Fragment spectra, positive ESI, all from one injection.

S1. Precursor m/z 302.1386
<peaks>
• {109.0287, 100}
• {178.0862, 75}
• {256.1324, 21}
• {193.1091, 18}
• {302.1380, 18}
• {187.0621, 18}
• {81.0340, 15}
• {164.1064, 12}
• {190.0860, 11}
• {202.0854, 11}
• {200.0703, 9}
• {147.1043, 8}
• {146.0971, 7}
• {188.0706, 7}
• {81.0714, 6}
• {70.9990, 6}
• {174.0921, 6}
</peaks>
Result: C17H20NO4+; most likely C17H19NO4 as [M+H]+. No structure assigned. It comes off at 4.3 min.
Fragment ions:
81.0340 = C5H5O+
109.0287 = C6H5O2+
146.0971 = C10H12N+
164.1064 = C10H14NO+
174.0921 = C11H12NO+
178.0862 = C10H12NO2+
188.0706 = C11H10NO2+
190.0860 = C11H12NO2+
200.0703 = C12H10NO2+
302.1380 = precursor

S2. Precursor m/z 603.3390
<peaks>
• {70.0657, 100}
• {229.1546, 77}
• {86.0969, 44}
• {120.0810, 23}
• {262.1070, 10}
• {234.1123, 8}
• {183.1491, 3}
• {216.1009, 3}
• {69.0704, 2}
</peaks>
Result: The ion is C31H47N4O8+. It comes off at 4.3 min.
Fragment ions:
70.0657 = C4H8N+
86.0969 = C5H12N+
120.0810 = C8H10N+
229.1546 = C11H21N2O3+
234.1123 = C13H16NO3+

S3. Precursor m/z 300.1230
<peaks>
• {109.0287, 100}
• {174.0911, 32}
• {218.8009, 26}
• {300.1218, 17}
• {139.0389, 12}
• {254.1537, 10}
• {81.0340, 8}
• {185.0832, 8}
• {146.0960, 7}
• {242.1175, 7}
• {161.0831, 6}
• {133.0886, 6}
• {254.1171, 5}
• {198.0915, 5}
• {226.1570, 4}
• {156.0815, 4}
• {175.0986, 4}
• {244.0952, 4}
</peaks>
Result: C17H18NO4+; most likely C17H17NO4 as [M+H]+. No structure assigned. It comes off at 4.3 min.
Fragment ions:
81.0340 = C5H5O+
109.0287 = C6H5O2+
139.0389 = C7H7O3+
146.0960 = C10H12N+
156.0815 = C11H10N+
174.0911 = C11H12NO+
198.0915 = C13H12NO+
242.1175 = C15H16NO2+
300.1218 = precursor

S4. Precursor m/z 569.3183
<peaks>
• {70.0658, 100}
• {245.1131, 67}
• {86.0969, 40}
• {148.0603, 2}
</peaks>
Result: The ion is C27H45N4O9+. It comes off at 4.3 min.
Fragment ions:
70.0658 = C4H8N+
86.0969 = C5H12N+
245.1131 = C10H17N2O5+

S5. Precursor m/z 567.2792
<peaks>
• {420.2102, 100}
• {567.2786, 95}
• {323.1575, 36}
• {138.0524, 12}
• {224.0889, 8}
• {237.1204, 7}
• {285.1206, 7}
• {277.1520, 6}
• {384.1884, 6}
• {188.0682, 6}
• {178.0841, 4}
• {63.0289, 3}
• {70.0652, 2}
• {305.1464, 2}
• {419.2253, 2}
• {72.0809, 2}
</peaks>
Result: C28H40N4NaO7+; most likely C28H40N4O7 as [M+Na]+. No structure assigned. It comes off at 4.3 min.
Fragment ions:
138.0524 = C5H9NNaO2+
188.0682 = C9H11NNaO2+
237.1204 = C7H17N4O5+
285.1206 = C11H17N4O5+
420.2102 = C19H31N3NaO6+
567.2786 = precursor

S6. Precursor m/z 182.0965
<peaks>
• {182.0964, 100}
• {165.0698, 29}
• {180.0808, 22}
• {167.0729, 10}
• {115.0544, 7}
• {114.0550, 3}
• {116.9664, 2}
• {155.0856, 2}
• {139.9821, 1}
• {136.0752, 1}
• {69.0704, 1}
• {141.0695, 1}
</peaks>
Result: The ion is C13H12N+. It comes off at 4.3 min.
Fragment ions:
115.0544 = C9H7+
155.0856 = C12H11+
165.0698 = C13H9+
167.0729 = C12H9N+•
182.0964 = precursor

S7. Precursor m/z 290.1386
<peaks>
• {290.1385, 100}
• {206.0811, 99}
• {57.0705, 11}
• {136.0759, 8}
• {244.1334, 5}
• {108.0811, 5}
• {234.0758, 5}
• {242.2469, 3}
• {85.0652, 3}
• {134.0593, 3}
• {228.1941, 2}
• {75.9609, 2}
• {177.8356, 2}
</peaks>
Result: C16H20NO4+; most likely C16H19NO4 as [M+H]+. No structure assigned. It comes off at 4.3 min.
Fragment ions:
57.0705 = C4H9+
108.0811 = C7H10N+
136.0759 = C8H10NO+
206.0811 = C11H12NO3+
234.0758 = C12H12NO4+
244.1334 = C15H18NO2+
290.1385 = precursor

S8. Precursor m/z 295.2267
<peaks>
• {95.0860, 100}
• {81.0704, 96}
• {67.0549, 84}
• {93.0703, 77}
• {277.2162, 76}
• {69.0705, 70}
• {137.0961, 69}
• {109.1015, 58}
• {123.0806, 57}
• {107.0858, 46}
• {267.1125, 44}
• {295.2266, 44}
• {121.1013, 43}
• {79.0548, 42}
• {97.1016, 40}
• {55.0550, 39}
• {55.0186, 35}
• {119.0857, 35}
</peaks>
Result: The ion is C18H31O3+. It comes off at 4.3 min.
Fragment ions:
55.0186 = C3H3O+
55.0550 = C4H7+
67.0549 = C5H7+
69.0705 = C5H9+
79.0548 = C6H7+
81.0704 = C6H9+
93.0703 = C7H9+
95.0860 = C7H11+
97.1016 = C7H13+
107.0858 = C8H11+
109.1015 = C8H13+
119.0857 = C9H11+
121.1013 = C9H13+
123.0806 = C8H11O+
137.0961 = C9H13O+
277.2162 = C18H29O2+
295.2266 = precursor

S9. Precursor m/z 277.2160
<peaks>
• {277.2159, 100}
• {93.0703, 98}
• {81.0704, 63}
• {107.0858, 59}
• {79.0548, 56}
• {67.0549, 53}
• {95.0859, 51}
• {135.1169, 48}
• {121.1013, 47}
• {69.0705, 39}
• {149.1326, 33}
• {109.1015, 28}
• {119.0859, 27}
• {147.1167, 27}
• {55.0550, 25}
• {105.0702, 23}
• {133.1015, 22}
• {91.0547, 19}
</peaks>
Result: The ion is C18H29O2+. It comes off at 4.4 min.
Fragment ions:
55.0550 = C4H7+
67.0549 = C5H7+
69.0705 = C5H9+
79.0548 = C6H7+
81.0704 = C6H9+
91.0547 = C7H7+
93.0703 = C7H9+
95.0859 = C7H11+
105.0702 = C8H9+
107.0858 = C8H11+
109.1015 = C8H13+
119.0859 = C9H11+
121.1013 = C9H13+
133.1015 = C10H13+
135.1169 = C10H15+
147.1167 = C11H15+
149.1326 = C11H17+
277.2159 = precursor

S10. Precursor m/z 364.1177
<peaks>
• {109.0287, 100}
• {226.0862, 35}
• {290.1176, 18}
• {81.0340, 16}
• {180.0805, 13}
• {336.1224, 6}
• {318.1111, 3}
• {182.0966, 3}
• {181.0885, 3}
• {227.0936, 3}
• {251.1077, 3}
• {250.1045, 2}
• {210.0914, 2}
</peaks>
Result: The ion is C21H18NO5+. It comes off at 4.4 min.
Fragment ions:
81.0340 = C5H5O+
109.0287 = C6H5O2+
180.0805 = C13H10N+
226.0862 = C14H12NO2+
290.1176 = C19H16NO2+

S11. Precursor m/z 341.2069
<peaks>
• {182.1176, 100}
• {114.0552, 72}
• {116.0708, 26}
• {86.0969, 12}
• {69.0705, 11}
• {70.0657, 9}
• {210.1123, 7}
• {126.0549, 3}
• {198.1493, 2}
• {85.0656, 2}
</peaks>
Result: C17H29N2O5+; most likely C17H28N2O5 as [M+H]+. No structure assigned. It comes off at 4.4 min.
Fragment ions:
69.0705 = C5H9+
70.0657 = C4H8N+
86.0969 = C5H12N+
114.0552 = C5H8NO2+
116.0708 = C5H10NO2+
182.1176 = C10H16NO2+
210.1123 = C11H16NO3+

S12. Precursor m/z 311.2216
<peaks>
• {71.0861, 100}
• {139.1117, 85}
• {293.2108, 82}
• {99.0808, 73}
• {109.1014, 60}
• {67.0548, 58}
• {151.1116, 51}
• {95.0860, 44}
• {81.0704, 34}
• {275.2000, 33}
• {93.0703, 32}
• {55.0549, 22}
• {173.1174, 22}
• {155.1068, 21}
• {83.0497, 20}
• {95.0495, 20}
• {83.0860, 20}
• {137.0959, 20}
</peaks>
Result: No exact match. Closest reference: FA 18:3;O ([M+H]+ 295.2268), shifted by +15.9949 (+O). (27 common, 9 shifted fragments) Formula C18H30O4, [M+H]+. Reads as an extra oxygen (hydroxylated or oxidized form). The scaffold is a hypothesis. It comes off at 4.4 min.
Fragment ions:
55.0549 = C4H7+
67.0548 = C5H7+
71.0861 = C5H11+
81.0704 = C6H9+
83.0497 = C5H7O+
83.0860 = C6H11+
93.0703 = C7H9+
95.0495 = C6H7O+
95.0860 = C7H11+
99.0808 = C6H11O+
109.1014 = C8H13+
137.0959 = C9H13O+
139.1117 = C9H15O+
151.1116 = C10H15O+
293.2108 = C18H29O3+

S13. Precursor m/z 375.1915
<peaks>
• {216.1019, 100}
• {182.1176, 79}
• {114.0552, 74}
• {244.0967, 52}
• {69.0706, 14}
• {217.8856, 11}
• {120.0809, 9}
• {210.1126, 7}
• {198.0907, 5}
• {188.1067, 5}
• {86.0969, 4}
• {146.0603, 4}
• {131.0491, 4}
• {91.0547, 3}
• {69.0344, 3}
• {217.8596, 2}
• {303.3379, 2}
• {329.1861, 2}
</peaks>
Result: C20H27N2O5+; most likely C20H26N2O5 as [M+H]+. No structure assigned. It comes off at 4.4 min.
Fragment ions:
69.0706 = C5H9+
86.0969 = C5H12N+
114.0552 = C5H8NO2+
120.0809 = C8H10N+
182.1176 = C10H16NO2+
188.1067 = C12H14NO+
210.1126 = C11H16NO3+
216.1019 = C13H14NO2+
244.0967 = C14H14NO3+

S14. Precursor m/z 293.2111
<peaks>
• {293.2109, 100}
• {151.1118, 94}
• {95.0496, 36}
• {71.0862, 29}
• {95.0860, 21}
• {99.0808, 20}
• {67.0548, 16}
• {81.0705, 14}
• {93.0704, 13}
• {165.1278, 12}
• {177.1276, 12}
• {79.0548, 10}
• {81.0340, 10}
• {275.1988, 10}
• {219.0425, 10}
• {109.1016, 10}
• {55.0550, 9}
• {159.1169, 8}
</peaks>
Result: The ion is C18H29O3+. It comes off at 4.4 min.
Fragment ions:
55.0550 = C4H7+
67.0548 = C5H7+
71.0862 = C5H11+
79.0548 = C6H7+
81.0340 = C5H5O+
81.0705 = C6H9+
93.0704 = C7H9+
95.0496 = C6H7O+
95.0860 = C7H11+
99.0808 = C6H11O+
109.1016 = C8H13+
151.1118 = C10H15O+
159.1169 = C12H15+
165.1278 = C11H17O+
177.1276 = C12H17O+
293.2109 = precursor

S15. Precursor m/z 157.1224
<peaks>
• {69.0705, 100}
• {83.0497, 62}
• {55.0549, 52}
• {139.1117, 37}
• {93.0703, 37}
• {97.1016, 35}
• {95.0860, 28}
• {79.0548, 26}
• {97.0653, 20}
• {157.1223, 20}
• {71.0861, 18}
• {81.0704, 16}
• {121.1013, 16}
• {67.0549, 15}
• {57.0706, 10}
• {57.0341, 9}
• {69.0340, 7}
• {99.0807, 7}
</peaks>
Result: C9H17O2+; most likely C9H16O2 as [M+H]+. No structure assigned. It comes off at 4.4 min.
Fragment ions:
55.0549 = C4H7+
57.0341 = C3H5O+
57.0706 = C4H9+
67.0549 = C5H7+
69.0340 = C4H5O+
69.0705 = C5H9+
71.0861 = C5H11+
79.0548 = C6H7+
81.0704 = C6H9+
83.0497 = C5H7O+
93.0703 = C7H9+
95.0860 = C7H11+
97.0653 = C6H9O+
97.1016 = C7H13+
99.0807 = C6H11O+
121.1013 = C9H13+
139.1117 = C9H15O+
157.1223 = precursor
Chance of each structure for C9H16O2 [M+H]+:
Hept-trans-2-en-1-yl acetate, CCCCC=CCOC(C)=O 5%
hex-2-en-1-yl propanoate, CCCC=CCOC(=O)CC 5%
Delta-nonalactone, CCCCC1CCCC(=O)O1 4%
Allyl hexanoate, C=CCOC(=O)CCCCC 3%
something else 83%

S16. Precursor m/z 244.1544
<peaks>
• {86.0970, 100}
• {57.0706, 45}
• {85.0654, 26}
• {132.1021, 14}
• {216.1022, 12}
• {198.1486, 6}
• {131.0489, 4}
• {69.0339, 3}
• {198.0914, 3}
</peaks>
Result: The ion is C12H22NO4+. It comes off at 4.4 min.
Fragment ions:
57.0706 = C4H9+
85.0654 = C5H9O+
86.0970 = C5H12N+
132.1021 = C6H14NO2+
198.1486 = C11H20NO2+

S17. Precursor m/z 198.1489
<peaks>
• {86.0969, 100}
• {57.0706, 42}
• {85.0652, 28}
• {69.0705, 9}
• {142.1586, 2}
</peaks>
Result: The ion is C11H20NO2+. Class: Carboxylic acids and derivatives. It comes off at 4.4 min.
Fragment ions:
57.0706 = C4H9+
69.0705 = C5H9+
85.0652 = C5H9O+
86.0969 = C5H12N+

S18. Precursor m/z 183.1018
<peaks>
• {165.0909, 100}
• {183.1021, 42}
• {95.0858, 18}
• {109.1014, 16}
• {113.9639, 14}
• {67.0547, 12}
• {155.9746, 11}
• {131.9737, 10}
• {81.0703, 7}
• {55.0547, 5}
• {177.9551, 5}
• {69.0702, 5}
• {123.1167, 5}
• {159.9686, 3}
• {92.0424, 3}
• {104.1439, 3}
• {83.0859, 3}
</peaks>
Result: C10H15O3+; most likely C10H14O3 as [M+H]+. No structure assigned. It comes off at 4.4 min.
Fragment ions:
55.0547 = C4H7+
67.0547 = C5H7+
69.0702 = C5H9+
81.0703 = C6H9+
95.0858 = C7H11+
109.1014 = C8H13+
165.0909 = C10H13O2+
183.1021 = precursor

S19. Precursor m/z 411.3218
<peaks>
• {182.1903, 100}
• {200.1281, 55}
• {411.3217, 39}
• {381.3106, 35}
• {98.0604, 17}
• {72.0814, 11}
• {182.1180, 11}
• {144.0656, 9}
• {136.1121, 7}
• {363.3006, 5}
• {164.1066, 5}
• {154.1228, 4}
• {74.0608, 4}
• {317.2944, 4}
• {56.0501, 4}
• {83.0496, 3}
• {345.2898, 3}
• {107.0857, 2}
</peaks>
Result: The ion is C23H43N2O4+. It comes off at 4.5 min.
Fragment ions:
72.0814 = C4H10N+
74.0608 = C3H8NO+
98.0604 = C5H8NO+
136.1121 = C9H14N+
144.0656 = C6H10NO3+
154.1228 = C9H16NO+
164.1066 = C10H14NO+
182.1180 = C10H16NO2+
182.1903 = C12H24N+
200.1281 = C10H18NO3+
363.3006 = C22H39N2O2+
411.3217 = precursor

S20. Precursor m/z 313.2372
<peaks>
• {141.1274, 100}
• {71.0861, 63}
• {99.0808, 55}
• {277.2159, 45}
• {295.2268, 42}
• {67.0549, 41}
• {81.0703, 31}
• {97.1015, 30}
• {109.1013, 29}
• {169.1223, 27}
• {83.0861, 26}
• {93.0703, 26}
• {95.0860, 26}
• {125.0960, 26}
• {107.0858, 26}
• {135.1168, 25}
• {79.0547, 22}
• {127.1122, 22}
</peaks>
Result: Level 3: related to FA 18:2;O, with +O (+15.9949 Da). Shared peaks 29, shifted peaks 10. So [M+H]+ of C18H32O4. Suggests an extra oxygen (hydroxylated or oxidized form). The link is tentative. It comes off at 4.5 min.
Fragment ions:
67.0549 = C5H7+
71.0861 = C5H11+
79.0547 = C6H7+
81.0703 = C6H9+
83.0861 = C6H11+
93.0703 = C7H9+
95.0860 = C7H11+
97.1015 = C7H13+
99.0808 = C6H11O+
107.0858 = C8H11+
109.1013 = C8H13+
125.0960 = C8H13O+
127.1122 = C8H15O+
135.1168 = C10H15+
169.1223 = C10H17O2+
277.2159 = C18H29O2+
295.2268 = C18H31O3+

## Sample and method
Listed for the study as a whole: Botrytis cinerea, Bacillus subtilis
MS platform: Q Exactive HF
Run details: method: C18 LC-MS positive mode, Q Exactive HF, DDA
Study: Botrytis-Bacillus - Interaction
